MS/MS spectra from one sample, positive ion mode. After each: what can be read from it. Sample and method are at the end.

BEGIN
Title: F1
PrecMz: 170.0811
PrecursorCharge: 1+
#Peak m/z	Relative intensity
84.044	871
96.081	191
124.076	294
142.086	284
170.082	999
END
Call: Composition C8H12NO3+; not identified further. (p = 1.00). Eluted at 6.7 min.
Assigned peaks: 170.082 C8H12NO3+ precursor; 142.086 C7H12NO2+ loss of CO; 124.076 C7H10NO+ loss of CH2O2; 96.081 C6H10N+ loss of C2H2O3; 84.044 C4H6NO+ loss of C4H6O2

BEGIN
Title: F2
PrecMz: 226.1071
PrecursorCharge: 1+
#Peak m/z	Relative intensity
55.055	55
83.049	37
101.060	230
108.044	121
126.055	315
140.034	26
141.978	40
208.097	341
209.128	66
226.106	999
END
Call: C11H16NO4+; most likely C11H15NO4 as [M+H]+. No structure assigned. (p = 0.84). Eluted at 6.7 min.
Assigned peaks: 226.106 C11H16NO4+ precursor; 208.097 C11H14NO3+ loss of H2O; 140.034 C6H6NO3+ loss of C5H10O; 126.055 C6H8NO2+; 108.044 C6H6NO+; 101.060 C5H9O2+; 83.049 C5H7O+; 55.055 C4H7+

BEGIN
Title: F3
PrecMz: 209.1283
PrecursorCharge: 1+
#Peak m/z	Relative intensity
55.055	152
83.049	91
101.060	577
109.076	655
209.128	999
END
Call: Ion formula probably C11H17N2O2+. (p = 0.82). Eluted at 6.8 min.
Assigned peaks: 209.128 C11H17N2O2+ precursor; 109.076 C6H9N2+; 101.060 C5H9O2+; 83.049 C5H7O+; 55.055 C4H7+

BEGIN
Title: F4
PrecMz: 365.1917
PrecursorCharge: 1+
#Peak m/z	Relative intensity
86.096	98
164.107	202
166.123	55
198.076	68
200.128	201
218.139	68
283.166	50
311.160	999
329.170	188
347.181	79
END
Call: C15H29N2O8+; most likely C15H28N2O8 as [M+H]+. No structure assigned. (p = 0.77). Eluted at 6.8 min.
Assigned peaks: 347.181 C15H27N2O7+ loss of H2O; 329.170 C15H25N2O6+ loss of 2 H2O; 311.160 C15H23N2O5+ loss of 3 H2O; 283.166 C14H23N2O4+ loss of CH6O4; 218.139 C10H20NO4+; 200.128 C10H18NO3+; 198.076 C9H12NO4+; 166.123 C10H16NO+; 164.107 C10H14NO+; 86.096 C5H12N+

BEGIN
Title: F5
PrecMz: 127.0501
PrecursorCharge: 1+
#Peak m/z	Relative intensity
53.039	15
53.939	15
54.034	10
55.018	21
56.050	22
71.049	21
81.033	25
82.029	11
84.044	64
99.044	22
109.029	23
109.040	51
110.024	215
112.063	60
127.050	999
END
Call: Composition C5H7N2O2+; not identified further. Likely class: Diazines. (p = 1.00). Eluted at 6.9 min.
Assigned peaks: 127.050 C5H7N2O2+ precursor; 110.024 C5H4NO2+ loss of NH3; 109.040 C5H5N2O+ loss of H2O; 84.044 C4H6NO+ loss of HNCO; 82.029 C4H4NO+ loss of CH3NO; 71.049 C4H7O+ loss of CN2O; 56.050 C3H6N+ loss of C2HNO2; 55.018 C3H3O+ loss of C2H4N2O; 54.034 C3H4N+ loss of C2H3NO2; 53.039 C4H5+ loss of CH2N2O2

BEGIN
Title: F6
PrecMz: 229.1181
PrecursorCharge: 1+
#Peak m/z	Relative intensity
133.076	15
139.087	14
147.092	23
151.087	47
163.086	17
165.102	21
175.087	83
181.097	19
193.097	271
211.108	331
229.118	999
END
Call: C10H17N2O4+; most likely C10H16N2O4 as [M+H]+. No structure assigned. Likely class: Diazines. (p = 0.99). Eluted at 6.9 min.
Assigned peaks: 229.118 C10H17N2O4+ precursor; 211.108 C10H15N2O3+ loss of H2O; 193.097 C10H13N2O2+ loss of 2 H2O; 181.097 C9H13N2O2+ loss of CH4O2; 175.087 C10H11N2O+ loss of 3 H2O; 165.102 C9H13N2O+ loss of CH2O2 + H2O; 163.086 C9H11N2O+ loss of CH6O3; 151.087 C8H11N2O+ loss of C2H6O3; 147.092 C9H11N2+ loss of CH6O4; 139.087 C7H11N2O+ loss of C3H6O3; 133.076 C8H9N2+ loss of C2H8O4

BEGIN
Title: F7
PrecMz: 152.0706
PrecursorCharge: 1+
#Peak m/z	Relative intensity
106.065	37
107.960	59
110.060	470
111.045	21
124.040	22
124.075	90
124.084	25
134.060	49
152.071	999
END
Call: Composition C8H10NO2+; not identified further. (p = 1.00). Eluted at 6.9 min.
Assigned peaks: 152.071 C8H10NO2+ precursor; 134.060 C8H8NO+ loss of H2O; 124.075 C7H10NO+ loss of CO; 124.040 C6H6NO2+ loss of C2H4; 111.045 C6H7O2+ loss of C2H3N; 110.060 C6H8NO+ loss of C2H2O; 106.065 C7H8N+ loss of CH2O2

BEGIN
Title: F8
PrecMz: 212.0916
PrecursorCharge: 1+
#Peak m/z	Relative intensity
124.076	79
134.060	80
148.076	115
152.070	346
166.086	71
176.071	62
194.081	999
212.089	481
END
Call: C10H14NO4+; most likely C10H13NO4 as [M+H]+. No structure assigned. (p = 0.85). Eluted at 6.9 min.
Assigned peaks: 194.081 C10H12NO3+ loss of H2O; 176.071 C10H10NO2+ loss of 2 H2O; 166.086 C9H12NO2+ loss of CH2O2; 152.070 C8H10NO2+ loss of C2H4O2; 148.076 C9H10NO+ loss of CH2O2 + H2O; 134.060 C8H8NO+ loss of C2H6O3; 124.076 C7H10NO+ loss of C3H4O3
Possible structures for C10H13NO4 [M+H]+ (probability): 4-[2-formyl-5-(hydroxymethyl)pyrrol-1-yl]butanoic acid, O=Cc1ccc(CO)n1CCCC(=O)O 0.15; other 0.85

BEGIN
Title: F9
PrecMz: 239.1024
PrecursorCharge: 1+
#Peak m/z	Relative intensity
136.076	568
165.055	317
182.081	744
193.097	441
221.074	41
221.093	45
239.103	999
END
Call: [M+H]+ of Gly-Tyr (C11H14N2O4); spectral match. NCC(O)=NC(Cc1ccc(O)cc1)C(=O)O. Class: Carboxylic acids and derivatives. Eluted at 6.9 min.
Assigned peaks: 239.103 C11H15N2O4+ precursor; 193.097 C10H13N2O2+ loss of CH2O2; 182.081 C9H12NO3+ loss of C2H3NO; 165.055 C9H9O3+ (*C(Cc1ccc(O)cc1)C(=O)O); 136.076 C8H10NO+ tyrosine immonium

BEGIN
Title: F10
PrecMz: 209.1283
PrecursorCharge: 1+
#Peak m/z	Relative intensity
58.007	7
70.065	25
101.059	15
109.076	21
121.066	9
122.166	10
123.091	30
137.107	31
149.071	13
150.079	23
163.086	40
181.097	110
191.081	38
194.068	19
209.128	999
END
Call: Composition C11H17N2O2+; not identified further. (p = 0.95). Eluted at 7.0 min.
Assigned peaks: 209.128 C11H17N2O2+ precursor; 181.097 C9H13N2O2+ loss of C2H4; 163.086 C9H11N2O+ loss of C2H6O; 150.079 C8H10N2O+•; 149.071 C8H9N2O+ loss of C3H8O; 137.107 C8H13N2+ loss of C3H4O2; 123.091 C7H11N2+ loss of C4H6O2; 109.076 C6H9N2+; 101.059 C5H9O2+; 70.065 C4H8N+

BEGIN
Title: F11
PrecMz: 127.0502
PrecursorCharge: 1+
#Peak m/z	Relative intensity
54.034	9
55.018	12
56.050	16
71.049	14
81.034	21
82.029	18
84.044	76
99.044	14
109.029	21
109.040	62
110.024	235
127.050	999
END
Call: [M+H]+ of Thymine (C5H6N2O2); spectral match. Cc1cnc(O)nc1O. (Organoheterocyclic compounds / Diazines). Eluted at 7.0 min.
Assigned peaks: 127.050 C5H7N2O2+ precursor; 110.024 C5H4NO2+ loss of NH3; 109.040 C5H5N2O+ loss of H2O; 84.044 C4H6NO+ loss of HNCO; 82.029 C4H4NO+ loss of CH3NO; 56.050 C3H6N+ loss of C2HNO2; 54.034 C3H4N+ loss of C2H3NO2

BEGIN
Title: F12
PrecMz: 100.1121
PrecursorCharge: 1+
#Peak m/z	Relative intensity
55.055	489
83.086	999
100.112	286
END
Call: Composition C6H14N+; not identified further. (p = 1.00). Eluted at 7.0 min.
Assigned peaks: 100.112 C6H14N+ precursor; 83.086 C6H11+ loss of NH3; 55.055 C4H7+ loss of C2H7N

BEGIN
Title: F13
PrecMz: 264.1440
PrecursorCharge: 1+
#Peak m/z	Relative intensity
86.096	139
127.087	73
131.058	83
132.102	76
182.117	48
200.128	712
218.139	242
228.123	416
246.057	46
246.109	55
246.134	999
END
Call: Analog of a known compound (CC(C)CC(NC(C=O)C(O)C(O)C(O)CO)C(=O)O); mass difference -30.0106, -CH2O. 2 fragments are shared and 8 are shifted. Likely C11H21NO6, observed as [M+H]+. Treat the relationship as a lead only. Eluted at 7.0 min.
Assigned peaks: 246.134 C11H20NO5+ loss of H2O; 228.123 C11H18NO4+ loss of 2 H2O; 218.139 C10H20NO4+ loss of CH2O2; 200.128 C10H18NO3+ loss of CH2O2 + H2O; 182.117 C10H16NO2+ loss of CH6O4; 132.102 C6H14NO2+; 86.096 C5H12N+

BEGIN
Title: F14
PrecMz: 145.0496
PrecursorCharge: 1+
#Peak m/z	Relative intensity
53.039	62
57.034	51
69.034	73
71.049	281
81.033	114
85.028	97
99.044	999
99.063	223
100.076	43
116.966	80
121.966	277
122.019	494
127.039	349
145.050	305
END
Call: Composition C6H9O4+; not identified further. (p = 1.00). Eluted at 7.0 min.
Assigned peaks: 145.050 C6H9O4+ precursor; 127.039 C6H7O3+ loss of H2O; 99.044 C5H7O2+ loss of CH2O2; 85.028 C4H5O2+ loss of C2H4O2; 81.033 C5H5O+ loss of CH2O2 + H2O; 71.049 C4H7O+ loss of C2H2O3; 69.034 C4H5O+ loss of C2H4O3; 57.034 C3H5O+ loss of C3H4O3; 53.039 C4H5+ loss of C2H4O4

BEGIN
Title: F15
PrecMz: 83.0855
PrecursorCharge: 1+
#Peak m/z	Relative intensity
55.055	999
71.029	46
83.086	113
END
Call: Composition C6H11+; not identified further. (p = 1.00). Eluted at 7.0 min.
Assigned peaks: 83.086 C6H11+ precursor; 55.055 C4H7+ loss of C2H4

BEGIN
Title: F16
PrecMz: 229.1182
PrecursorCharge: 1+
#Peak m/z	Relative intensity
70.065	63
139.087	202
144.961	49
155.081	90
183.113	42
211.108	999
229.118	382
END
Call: C10H17N2O4+; most likely C10H16N2O4 as [M+H]+. No structure assigned. Likely class: Carboxylic acids and derivatives. (p = 0.96). Eluted at 7.0 min.
Assigned peaks: 229.118 C10H17N2O4+ precursor; 211.108 C10H15N2O3+ loss of H2O; 183.113 C9H15N2O2+ loss of CH2O2; 155.081 C7H11N2O2+ loss of C3H6O2; 139.087 C7H11N2O+ loss of C3H6O3; 70.065 C4H8N+
Possible structures for C10H16N2O4 [M+H]+ (probability): O=C1C2CCCN2C(=O)CN1CC(O)CO 0.42; other 0.58

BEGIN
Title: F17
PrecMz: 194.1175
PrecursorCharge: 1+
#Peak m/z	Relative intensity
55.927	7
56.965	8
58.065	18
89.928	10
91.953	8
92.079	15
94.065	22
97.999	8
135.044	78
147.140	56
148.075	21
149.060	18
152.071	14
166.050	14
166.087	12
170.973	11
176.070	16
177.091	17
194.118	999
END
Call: C11H16NO2+; most likely C11H15NO2 as [M+H]+. No structure assigned. (p = 0.96). Eluted at 7.0 min.
Assigned peaks: 194.118 C11H16NO2+ precursor; 177.091 C11H13O2+ loss of NH3; 166.087 C9H12NO2+ loss of C2H4; 152.071 C8H10NO2+ loss of C3H6; 149.060 C9H9O2+ loss of C2H7N; 148.075 C9H10NO+ loss of C2H6O; 135.044 C8H7O2+ loss of C3H9N; 94.065 C6H8N+; 58.065 C3H8N+
Possible structures for C11H15NO2 [M+H]+ (probability): 1,3-Benzodioxolylbutanamine, CCC(N)Cc1ccc2c(c1)OCO2 0.11; CC(N)CCc1ccc2cc1OCO2 0.09; other 0.80

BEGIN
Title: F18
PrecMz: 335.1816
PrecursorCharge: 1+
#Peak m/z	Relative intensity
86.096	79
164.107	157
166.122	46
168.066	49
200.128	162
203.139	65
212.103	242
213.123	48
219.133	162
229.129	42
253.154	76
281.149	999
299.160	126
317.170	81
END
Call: C14H27N2O7+; most likely C14H26N2O7 as [M+H]+. No structure assigned. (p = 0.90). Eluted at 7.1 min.
Assigned peaks: 317.170 C14H25N2O6+ loss of H2O; 299.160 C14H23N2O5+ loss of 2 H2O; 281.149 C14H21N2O4+ loss of 3 H2O; 253.154 C13H21N2O3+ loss of CH6O4; 219.133 C9H19N2O4+; 213.123 C10H17N2O3+; 203.139 C9H19N2O3+; 200.128 C10H18NO3+; 168.066 C8H10NO3+; 166.122 C10H16NO+; 164.107 C10H14NO+; 86.096 C5H12N+

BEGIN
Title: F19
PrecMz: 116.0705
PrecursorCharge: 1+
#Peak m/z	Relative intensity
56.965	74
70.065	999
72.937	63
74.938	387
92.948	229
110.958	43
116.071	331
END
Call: Composition C5H10NO2+; not identified further. Likely class: Carboxylic acids and derivatives. Possibly formed in the source. (p = 0.98). Eluted at 7.2 min.
Assigned peaks: 116.071 C5H10NO2+ precursor; 70.065 C4H8N+ loss of CH2O2

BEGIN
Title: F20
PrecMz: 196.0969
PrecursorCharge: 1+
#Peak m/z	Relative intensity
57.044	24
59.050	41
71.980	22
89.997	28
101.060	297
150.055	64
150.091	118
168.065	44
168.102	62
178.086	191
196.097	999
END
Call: Composition C10H14NO3+; not identified further. (p = 0.97). Eluted at 7.2 min.
Assigned peaks: 196.097 C10H14NO3+ precursor; 178.086 C10H12NO2+ loss of H2O; 168.102 C9H14NO2+ loss of CO; 168.065 C8H10NO3+ loss of C2H4; 150.091 C9H12NO+ loss of CH2O2; 150.055 C8H8NO2+ loss of C2H6O; 101.060 C5H9O2+ loss of C5H5NO; 59.050 C3H7O+
Possible structures for C10H13NO3 [M+H]+ (probability): 5-(2-formylpyrrol-1-yl)pentanoic acid, O=Cc1cccn1CCCCC(=O)O (in silico) 0.13; other 0.87

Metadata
Source: Homo sapiens
Extract: lyophilized
Material: stool
Method: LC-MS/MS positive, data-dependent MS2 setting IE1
Treatment: omnivore diet
Dataset: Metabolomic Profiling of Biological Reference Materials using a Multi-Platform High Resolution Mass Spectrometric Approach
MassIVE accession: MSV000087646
